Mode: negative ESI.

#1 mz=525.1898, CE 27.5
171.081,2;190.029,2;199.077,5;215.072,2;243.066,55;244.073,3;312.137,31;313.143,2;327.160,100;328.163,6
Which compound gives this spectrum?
Ion C26H34ClO9-, likely [M+Cl]- of C26H34O9; structure open. Estimated probability 0.96.
Assigned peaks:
  m/z 199.077 C13H11O2-
  m/z 243.066 C14H11O4-
  m/z 312.137 C19H20O4-•
  m/z 327.160 C20H23O4-

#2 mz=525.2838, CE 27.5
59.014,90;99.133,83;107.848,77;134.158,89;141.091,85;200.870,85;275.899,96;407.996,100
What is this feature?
Unassigned.

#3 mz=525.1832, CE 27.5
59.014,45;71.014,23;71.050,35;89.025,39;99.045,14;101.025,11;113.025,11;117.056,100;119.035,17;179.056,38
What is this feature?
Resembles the [M+HCOO]- spectrum of Rehmannioside A (OCC1OC(OCC2OC(OC3OC=CC4C(O)C5OC5(CO)C34)C(O)C(O)C2O)C(O)C(O)C1O, m/z 569.1723); the precursor differs by -CO2. That gives C20H32O13 ([M+HCOO]-). The scaffold is a hypothesis.
Assigned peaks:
  m/z 59.014 C2H3O2-
  m/z 71.014 C3H3O2-
  m/z 89.025 C3H5O3-
  m/z 99.045 C5H7O2-
  m/z 101.025 C4H5O3-
  m/z 113.025 C5H5O3-
  m/z 117.056 C5H9O3-
  m/z 119.035 C4H7O4-
  m/z 179.056 C6H11O6-

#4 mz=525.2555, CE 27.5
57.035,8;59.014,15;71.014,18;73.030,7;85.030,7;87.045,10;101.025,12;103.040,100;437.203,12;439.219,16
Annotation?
The ion is C23H41O13-. Estimated probability 0.99.
Assigned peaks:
  m/z 57.035 C3H5O-
  m/z 59.014 C2H3O2-
  m/z 71.014 C3H3O2-
  m/z 73.030 C3H5O2-
  m/z 85.030 C4H5O2-
  m/z 87.045 C4H7O2-
  m/z 101.025 C4H5O3-
  m/z 103.040 C4H7O3-
  m/z 437.203 C19H33O11- loss of C4H8O2
  m/z 439.219 C19H35O11- loss of C4H6O2

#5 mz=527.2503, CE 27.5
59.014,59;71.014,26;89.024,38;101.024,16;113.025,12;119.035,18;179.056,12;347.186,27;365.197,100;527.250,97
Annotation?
Ion C26H39O11-, likely [M-H]- of C26H40O11; structure open. Class: Prenol lipids. Estimated probability 0.98.
Assigned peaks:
  m/z 59.014 C2H3O2-
  m/z 71.014 C3H3O2-
  m/z 89.024 C3H5O3-
  m/z 101.024 C4H5O3-
  m/z 113.025 C5H5O3-
  m/z 119.035 C4H7O4-
  m/z 179.056 C6H11O6-
  m/z 347.186 C20H27O5-
  m/z 365.197 C20H29O6-
  m/z 527.250 precursor

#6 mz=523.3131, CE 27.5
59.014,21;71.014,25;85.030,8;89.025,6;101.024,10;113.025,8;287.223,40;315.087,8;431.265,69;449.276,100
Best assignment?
The ion is C25H47O11-. Estimated probability 0.97.
Assigned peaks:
  m/z 59.014 C2H3O2-
  m/z 71.014 C3H3O2-
  m/z 85.030 C4H5O2-
  m/z 89.025 C3H5O3-
  m/z 101.024 C4H5O3-
  m/z 113.025 C5H5O3-
  m/z 287.223 C16H31O4-
  m/z 431.265 C22H39O8- loss of C3H8O3
  m/z 449.276 C22H41O9- loss of C3H6O2

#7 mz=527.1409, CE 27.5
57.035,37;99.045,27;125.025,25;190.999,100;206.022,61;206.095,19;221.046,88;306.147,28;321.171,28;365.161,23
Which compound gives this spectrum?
Ion C23H27O14-, likely [M-H]- of C23H28O14; structure open. Estimated probability 0.93.
Assigned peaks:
  m/z 57.035 C3H5O-
  m/z 99.045 C5H7O2-
  m/z 125.025 C6H5O3-
  m/z 206.022 C10H6O5-•
  m/z 206.095 C12H14O3-•
  m/z 221.046 C11H9O5-
  m/z 306.147 C17H22O5-•
  m/z 365.161 C19H25O7-

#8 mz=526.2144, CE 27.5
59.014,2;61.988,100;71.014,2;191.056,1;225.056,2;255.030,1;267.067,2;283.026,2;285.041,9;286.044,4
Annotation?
The ion is best explained as C21H36NO14-.
Assigned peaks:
  m/z 285.041 C15H9O6-

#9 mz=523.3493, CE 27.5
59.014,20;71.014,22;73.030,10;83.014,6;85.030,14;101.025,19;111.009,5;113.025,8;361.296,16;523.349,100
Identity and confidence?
Ion C26H51O10-, likely [M-H]- of C26H52O10; structure open. Class: Fatty Acyls. Estimated probability 0.97.
Assigned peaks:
  m/z 59.014 C2H3O2-
  m/z 71.014 C3H3O2-
  m/z 73.030 C3H5O2-
  m/z 83.014 C4H3O2-
  m/z 85.030 C4H5O2-
  m/z 101.025 C4H5O3-
  m/z 111.009 C5H3O3-
  m/z 113.025 C5H5O3-
  m/z 361.296 C20H41O5-
  m/z 523.349 precursor

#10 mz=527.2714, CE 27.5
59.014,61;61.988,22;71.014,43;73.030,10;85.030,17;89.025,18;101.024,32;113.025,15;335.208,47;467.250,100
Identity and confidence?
The ion is C23H43O13-. Class: Fatty Acyls. Estimated probability 1.00.
Assigned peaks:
  m/z 59.014 C2H3O2-
  m/z 71.014 C3H3O2-
  m/z 73.030 C3H5O2-
  m/z 85.030 C4H5O2-
  m/z 89.025 C3H5O3-
  m/z 101.024 C4H5O3-
  m/z 113.025 C5H5O3-
  m/z 335.208 C16H31O7-
  m/z 467.250 C21H39O11- loss of C2H4O2

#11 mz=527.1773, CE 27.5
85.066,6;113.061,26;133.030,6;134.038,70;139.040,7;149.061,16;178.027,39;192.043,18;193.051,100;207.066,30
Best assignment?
Ion C24H31O13-, likely [M-H]- of C24H32O13; structure open. Estimated probability 0.89.
Assigned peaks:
  m/z 85.066 C5H9O-
  m/z 113.061 C6H9O2-
  m/z 133.030 C8H5O2-
  m/z 134.038 C8H6O2-•
  m/z 139.040 C7H7O3-
  m/z 149.061 C9H9O2-
  m/z 178.027 C9H6O4-•
  m/z 192.043 C10H8O4-•
  m/z 193.051 C10H9O4-
  m/z 207.066 C11H11O4-

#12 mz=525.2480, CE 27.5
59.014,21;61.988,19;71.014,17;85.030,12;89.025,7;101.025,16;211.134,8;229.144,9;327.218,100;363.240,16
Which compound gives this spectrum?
The ion is C24H42ClO10-. Class: Fatty Acyls. Estimated probability 0.96.
Assigned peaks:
  m/z 59.014 C2H3O2-
  m/z 71.014 C3H3O2-
  m/z 85.030 C4H5O2-
  m/z 89.025 C3H5O3-
  m/z 101.025 C4H5O3-
  m/z 211.134 C12H19O3-
  m/z 229.144 C12H21O4-
  m/z 327.218 C18H31O5-
  m/z 363.240 C18H35O7-

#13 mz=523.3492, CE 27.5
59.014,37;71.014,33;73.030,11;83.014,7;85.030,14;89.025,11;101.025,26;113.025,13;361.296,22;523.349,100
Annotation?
Ion C26H51O10-, likely [M-H]- of C26H52O10; structure open. Class: Fatty Acyls. Estimated probability 0.97.
Assigned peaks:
  m/z 59.014 C2H3O2-
  m/z 71.014 C3H3O2-
  m/z 73.030 C3H5O2-
  m/z 83.014 C4H3O2-
  m/z 85.030 C4H5O2-
  m/z 89.025 C3H5O3-
  m/z 101.025 C4H5O3-
  m/z 113.025 C5H5O3-
  m/z 361.296 C20H41O5-
  m/z 523.349 precursor

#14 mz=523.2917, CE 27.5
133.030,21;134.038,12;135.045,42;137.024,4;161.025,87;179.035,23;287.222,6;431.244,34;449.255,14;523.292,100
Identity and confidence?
The ion is C28H43O9-. Estimated probability 1.00.
Assigned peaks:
  m/z 133.030 C8H5O2-
  m/z 134.038 C8H6O2-•
  m/z 135.045 C8H7O2-
  m/z 137.024 C7H5O3-
  m/z 161.025 C9H5O3-
  m/z 179.035 C9H7O4-
  m/z 287.222 C16H31O4-
  m/z 431.244 C25H35O6- loss of C3H8O3
  m/z 449.255 C25H37O7- loss of C3H6O2
  m/z 523.292 precursor

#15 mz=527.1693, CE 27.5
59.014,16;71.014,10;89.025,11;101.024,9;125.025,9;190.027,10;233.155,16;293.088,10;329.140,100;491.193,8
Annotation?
Ion C25H32ClO10-, likely [M+Cl]- of C25H32O10; structure open. Estimated probability 0.92.
Assigned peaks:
  m/z 59.014 C2H3O2-
  m/z 71.014 C3H3O2-
  m/z 89.025 C3H5O3-
  m/z 101.024 C4H5O3-
  m/z 125.025 C6H5O3-
  m/z 233.155 C15H21O2-
  m/z 293.088 C11H17O9-
  m/z 329.140 C19H21O5-
  m/z 491.193 C25H31O10- loss of HCl

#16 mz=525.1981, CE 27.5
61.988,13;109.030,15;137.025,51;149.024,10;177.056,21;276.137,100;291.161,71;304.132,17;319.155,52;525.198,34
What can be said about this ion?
Tentative composition C25H33O12-. Estimated probability 0.60.
Assigned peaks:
  m/z 109.030 C6H5O2-
  m/z 137.025 C7H5O3-
  m/z 149.024 C8H5O3-
  m/z 177.056 C10H9O3-
  m/z 276.137 C16H20O4-•
  m/z 291.161 C17H23O4-
  m/z 304.132 C17H20O5-•
  m/z 319.155 C18H23O5-
  m/z 525.198 precursor

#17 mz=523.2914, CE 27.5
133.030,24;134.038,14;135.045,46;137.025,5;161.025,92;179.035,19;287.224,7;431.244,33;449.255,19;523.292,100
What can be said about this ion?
The ion is C28H43O9-. Estimated probability 1.00.
Assigned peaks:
  m/z 133.030 C8H5O2-
  m/z 134.038 C8H6O2-•
  m/z 135.045 C8H7O2-
  m/z 137.025 C7H5O3-
  m/z 161.025 C9H5O3-
  m/z 179.035 C9H7O4-
  m/z 287.224 C16H31O4-
  m/z 431.244 C25H35O6- loss of C3H8O3
  m/z 449.255 C25H37O7- loss of C3H6O2
  m/z 523.292 precursor

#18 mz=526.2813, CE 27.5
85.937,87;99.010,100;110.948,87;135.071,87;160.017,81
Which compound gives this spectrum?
Not annotated.

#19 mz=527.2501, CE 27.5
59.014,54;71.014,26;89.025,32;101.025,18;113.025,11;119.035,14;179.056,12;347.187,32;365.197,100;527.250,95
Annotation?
Ion C26H39O11-, likely [M-H]- of C26H40O11; structure open. Class: Prenol lipids. Estimated probability 0.99.
Assigned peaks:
  m/z 59.014 C2H3O2-
  m/z 71.014 C3H3O2-
  m/z 89.025 C3H5O3-
  m/z 101.025 C4H5O3-
  m/z 113.025 C5H5O3-
  m/z 119.035 C4H7O4-
  m/z 179.056 C6H11O6-
  m/z 347.187 C20H27O5-
  m/z 365.197 C20H29O6-
  m/z 527.250 precursor

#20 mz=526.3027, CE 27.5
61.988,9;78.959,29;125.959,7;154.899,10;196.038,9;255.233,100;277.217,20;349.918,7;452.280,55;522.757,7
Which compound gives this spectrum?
Unknown.

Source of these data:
Species named by the depositors: Clematis chinensis
Acquired on: Q Exactive
Project: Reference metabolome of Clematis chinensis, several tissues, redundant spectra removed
